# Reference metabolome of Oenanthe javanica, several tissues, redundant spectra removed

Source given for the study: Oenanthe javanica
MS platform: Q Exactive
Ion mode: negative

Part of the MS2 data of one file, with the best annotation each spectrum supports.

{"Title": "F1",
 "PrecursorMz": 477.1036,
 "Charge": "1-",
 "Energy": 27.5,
 "peakList": [[151.002, 46], [199.039, 61], [215.034, 56, "C12H7O4-"], [227.034, 58], [242.022, 134], [243.029, 645, "C13H7O5-"], [244.033, 49], [257.045, 181, "C14H9O5-"], [258.048, 23], [270.017, 178], [271.025, 623], [272.028, 45], [285.040, 364, "C15H9O6-"], [286.047, 128], [299.020, 138], [300.027, 97], [314.043, 732, "C16H10O7-•"], [315.049, 183], [477.104, 999, "C22H21O12- precursor"]]}
Assignment: Neutral formula C22H22O12 ([M-H]-); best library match Isorhamnetin-3-O-glucoside, SMILES COc1cc(-c2oc3cc(O)cc(O)c3c(=O)c2OC2OC(CO)C(O)C(O)C2O)ccc1O. Isomers are not excluded. Belongs to Flavonoids.

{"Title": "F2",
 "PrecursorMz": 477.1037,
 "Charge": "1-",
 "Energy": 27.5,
 "peakList": [[151.003, 38], [199.039, 42, "C12H7O3-"], [201.019, 17], [215.034, 43, "C12H7O4-"], [227.035, 46, "C13H7O4-"], [242.021, 102], [243.030, 415, "C13H7O5-"], [244.033, 34], [257.045, 102, "C14H9O5-"], [258.049, 15], [270.017, 118], [271.025, 363], [272.028, 36], [285.040, 200, "C15H9O6-"], [286.048, 66], [299.020, 77], [300.026, 37], [314.043, 365, "C16H10O7-•"], [315.049, 94], [477.104, 999, "C22H21O12- precursor"]]}
Assignment: Isorhamnetin-3-O-glucoside, C22H22O12, [M-H]-, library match (level 2). SMILES COc1cc(-c2oc3cc(O)cc(O)c3c(=O)c2OC2OC(CO)C(O)C(O)C2O)ccc1O Stereochemistry is not determined. Class: Phenylpropanoids and polyketides / Flavonoids.

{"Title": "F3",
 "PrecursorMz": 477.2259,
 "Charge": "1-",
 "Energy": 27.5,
 "peakList": [[59.013, 62], [78.958, 119], [152.995, 154], [209.118, 70, "C12H17O3-"], [249.186, 999, "C16H25O2-"], [250.189, 90], [477.225, 269, "C22H38O9P- precursor"]]}
Assignment: lysophosphatidylglycerol; LPG 16:3; C22H39O9P; [M-H]-.

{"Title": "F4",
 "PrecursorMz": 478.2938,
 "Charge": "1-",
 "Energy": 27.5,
 "peakList": [[78.958, 95], [281.248, 999, "C18H33O2-"], [282.252, 115], [478.295, 105, "C23H45NO7P- precursor"]]}
Assignment: lysophosphatidylethanolamine; LPE 18:1; C23H46NO7P; [M-H]-. The chain is known only by its carbons and double bonds.

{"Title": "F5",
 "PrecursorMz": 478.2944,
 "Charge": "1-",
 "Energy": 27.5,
 "peakList": [[78.958, 268], [140.011, 49], [196.037, 109], [281.249, 999, "C18H33O2-"], [282.252, 110], [478.294, 282, "C23H45NO7P- precursor"]]}
Assignment: lysophosphatidylethanolamine; LPE 18:1; C23H46NO7P; [M-H]-.

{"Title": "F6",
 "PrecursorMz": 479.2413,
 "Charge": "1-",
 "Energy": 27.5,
 "peakList": [[78.958, 420], [96.969, 32], [152.995, 561], [171.006, 153, "C3H8O6P-"], [245.043, 999, "C6H14O8P-"], [246.047, 41], [251.201, 493, "C16H27O2-"], [252.206, 44], [479.240, 243, "C22H40O9P- precursor"]]}
Assignment: lysophosphatidylglycerol; LPG 16:2; C22H41O9P; [M-H]-. Double-bond position and branching are not determined.

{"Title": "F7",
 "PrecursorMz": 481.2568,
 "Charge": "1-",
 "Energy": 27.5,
 "peakList": [[78.958, 452], [96.969, 36], [152.995, 610], [171.006, 177, "C3H8O6P-"], [245.043, 999, "C6H14O8P-"], [253.217, 641, "C16H29O2-"], [254.221, 58], [481.257, 365, "C22H42O9P- precursor"]]}
Assignment: Level 3: LPG 16:1 | C22H43O9P | [M-H]-. The chain is known only by its carbons and double bonds.

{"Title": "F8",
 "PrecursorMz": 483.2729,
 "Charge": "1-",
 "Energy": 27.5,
 "peakList": [[78.958, 188], [152.995, 307], [227.032, 45, "C6H12O7P-"], [255.233, 999, "C16H31O2-"], [256.236, 91], [483.273, 483, "C22H44O9P- precursor"]]}
Assignment: LPG 16:0, C22H45O9P, [M-H]-; lysophosphatidylglycerol by its class-specific fragments. The spectrum gives chain length, not branching or attachment site.

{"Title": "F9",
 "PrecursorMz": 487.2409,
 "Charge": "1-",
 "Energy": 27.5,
 "peakList": [[59.012, 62], [82.029, 59], [96.959, 55], [101.071, 155], [116.071, 637], [127.050, 231], [128.034, 272], [145.029, 113], [145.061, 377], [154.074, 56], [180.102, 303, "C8H12N4O-•"], [185.165, 135], [197.129, 64], [223.108, 153, "C11H15N2O3-"], [241.119, 80, "C11H17N2O4-"], [296.198, 116, "C15H26N3O3-"], [340.187, 570, "C16H26N3O5-"], [341.191, 72], [370.161, 56], [451.220, 60, "C21H31N4O7- (2 H2O lost)"], [469.230, 308, "C21H33N4O8- (H2O lost)"], [487.241, 999, "C21H35N4O9- precursor"]]}
Assignment: Ion C21H35N4O9-, likely [M-H]- of C21H36N4O9; structure open.

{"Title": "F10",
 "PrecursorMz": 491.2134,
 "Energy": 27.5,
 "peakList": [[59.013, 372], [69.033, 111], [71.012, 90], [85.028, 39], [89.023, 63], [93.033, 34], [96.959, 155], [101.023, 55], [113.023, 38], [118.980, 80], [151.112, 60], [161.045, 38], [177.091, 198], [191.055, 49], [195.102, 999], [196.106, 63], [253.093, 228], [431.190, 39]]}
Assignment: Unassigned.

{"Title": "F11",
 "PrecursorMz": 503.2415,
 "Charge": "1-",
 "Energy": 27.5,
 "peakList": [[78.958, 448], [96.968, 36], [152.995, 566], [171.006, 189], [231.211, 385, "C17H27-"], [232.215, 38], [245.043, 999, "C6H14O8P-"], [246.046, 37], [275.201, 490, "C18H27O2-"], [276.205, 54], [503.241, 231, "C24H40O9P- precursor"]]}
Assignment: LPG 18:4, C24H41O9P, [M-H]-; lysophosphatidylglycerol by its class-specific fragments.

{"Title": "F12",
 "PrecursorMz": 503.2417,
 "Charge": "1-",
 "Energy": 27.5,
 "peakList": [[78.958, 471], [152.995, 569], [171.006, 184], [231.211, 330, "C17H27-"], [245.043, 999, "C6H14O8P-"], [275.201, 413, "C18H27O2-"], [276.204, 59], [503.242, 209, "C24H40O9P- precursor"]]}
Assignment: Fragments are those of a lysophosphatidylglycerol. Mass fits LPG 18:4, C24H41O9P, as [M-H]-. The chain is known only by its carbons and double bonds.

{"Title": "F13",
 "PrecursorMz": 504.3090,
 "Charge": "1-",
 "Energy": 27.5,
 "peakList": [[78.958, 246], [152.995, 44], [168.042, 35], [224.069, 96, "C7H15NO5P-"], [277.217, 48, "C18H29O2-"], [279.233, 999, "C18H31O2-"], [280.236, 107], [504.310, 225, "C25H47NO7P- precursor"]]}
Assignment: Ion C25H47NO7P-, likely [M-H]- of C25H48NO7P; structure open. Likely class: Glycerophospholipids.
Structure candidates for C25H48NO7P [M-H]-, most likely first: CCCCCC=CCC=CCCCCCCCC(=O)OCC(O)COP(=O)(O)OCCN(C)C (in silico) 13% | CCCCCC=CCC=CCCCCCCCC(=O)OC(CO)COP(=O)(O)OCCN(C)C 13% | none of these 74%

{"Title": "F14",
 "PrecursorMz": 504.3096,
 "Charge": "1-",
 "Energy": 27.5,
 "peakList": [[78.958, 68], [279.233, 999, "C18H31O2-"], [280.236, 109], [504.309, 65, "C25H47NO7P- precursor"]]}
Assignment: Ion C25H47NO7P-, likely [M-H]- of C25H48NO7P; structure open. Likely class: Glycerophospholipids.
Structure candidates for C25H48NO7P [M-H]-, most likely first: CCCCCC=CCC=CCCCCCCCC(=O)OCC(O)COP(=O)(O)OCCN(C)C (in silico) 13% | CCCCCC=CCC=CCCCCCCCC(=O)OC(CO)COP(=O)(O)OCCN(C)C 13% | none of these 74%

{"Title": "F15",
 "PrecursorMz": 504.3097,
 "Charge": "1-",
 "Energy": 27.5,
 "peakList": [[78.958, 211], [140.011, 52], [196.037, 131, "C5H11NO5P-"], [255.233, 49, "C16H31O2-"], [307.264, 999, "C20H35O2-"], [308.268, 129], [504.310, 272, "C25H47NO7P- precursor"]]}
Assignment: Level 3: LPE 20:2 | C25H48NO7P | [M-H]-.

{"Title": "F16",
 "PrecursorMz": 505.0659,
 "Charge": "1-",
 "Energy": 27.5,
 "peakList": [[59.013, 89], [71.012, 33], [79.956, 37], [93.033, 36], [96.959, 999, "CH2FS2-"], [103.003, 40, "C4H4FS-"], [152.985, 47], [177.019, 206, "C10H6FS-"], [177.055, 72], [191.056, 87], [209.118, 47], [241.002, 306, "C8H6FN4S2-"], [283.013, 66], [419.065, 341], [420.068, 32], [461.075, 198], [505.066, 112, "C22H14FN8O2S2- precursor"]]}
Assignment: Level 4: C22H15FN8O2S2 | [M-H]-.

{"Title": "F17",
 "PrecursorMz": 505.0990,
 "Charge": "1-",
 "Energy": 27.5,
 "peakList": [[59.012, 33], [96.959, 32], [151.003, 103], [163.003, 33], [178.998, 45], [227.035, 33, "C13H7O4-"], [243.030, 118, "C13H7O5-"], [255.030, 280], [271.025, 611], [272.029, 61], [300.027, 999, "C15H8O7-•"], [301.035, 415], [505.099, 544, "C23H21O13- precursor"]]}
Assignment: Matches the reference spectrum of Quercetin-3-O-glucosyl-6''-acetate. Formula C23H22O13, ion [M-H]-, structure Oc1cc(-c2oc3cc(O)cc(O)c3c(=O)c2OC2OC(COC(C)=O)C(O)C(O)C2O)ccc1O. Stereochemistry is not determined. (Flavonoids)

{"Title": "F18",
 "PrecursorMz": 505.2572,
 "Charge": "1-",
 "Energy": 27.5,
 "peakList": [[78.958, 313], [152.995, 434], [227.032, 59, "C6H12O7P-"], [245.043, 53, "C6H14O8P-"], [277.217, 999, "C18H29O2-"], [278.221, 114], [505.257, 584, "C24H42O9P- precursor"]]}
Assignment: Level 3: LPG 18:3 | C24H43O9P | [M-H]-.

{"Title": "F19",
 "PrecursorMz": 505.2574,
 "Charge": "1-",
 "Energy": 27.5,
 "peakList": [[78.958, 142], [152.995, 238], [227.033, 42, "C6H12O7P-"], [277.217, 999, "C18H29O2-"], [278.221, 106], [505.257, 387, "C24H42O9P- precursor"]]}
Assignment: Level 3: LPG 18:3 | C24H43O9P | [M-H]-.

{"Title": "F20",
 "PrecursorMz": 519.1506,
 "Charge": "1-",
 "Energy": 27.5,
 "peakList": [[59.013, 196], [96.959, 109], [135.044, 102], [224.083, 82], [251.071, 102, "C16H11O3-"], [263.072, 107, "C17H11O3-"], [264.078, 179], [267.067, 85, "C16H11O4-"], [268.074, 316, "C16H12O4-•"], [279.067, 89, "C17H11O4-"], [280.074, 216, "C17H12O4-•"], [283.097, 245, "C17H15O4-"], [308.069, 340, "C18H12O5-•"], [309.076, 119], [324.064, 288, "C18H12O6-•"], [327.087, 345, "C18H15O6-"], [339.087, 999, "C19H15O6-"], [340.089, 90], [357.098, 209, "C19H17O7-"], [489.140, 124, "C24H25O11- (CH2O lost)"], [501.139, 216], [519.151, 303, "C25H27O12- precursor"]]}
Assignment: Ion C25H27O12-, likely [M-H]- of C25H28O12; structure open.
Structure candidates for C25H28O12 [M-H]-, most likely first: COc1cc(C2Oc3c(O)cc(C=CC(=O)OC4OC(CO)C(O)C(O)C4O)cc3C2CO)ccc1O (in silico) 5% | COc1cc(C=CC(=O)O)cc2c1OC(c1ccc(O)c(OC3OC(CO)C(O)C(O)C3O)c1)C2CO (in silico) 4% | COc1cc(C=CC(=O)O)cc2c1OC(c1ccc(OC3OC(CO)C(O)C(O)C3O)c(O)c1)C2CO (in silico) 3% | none of these 88%
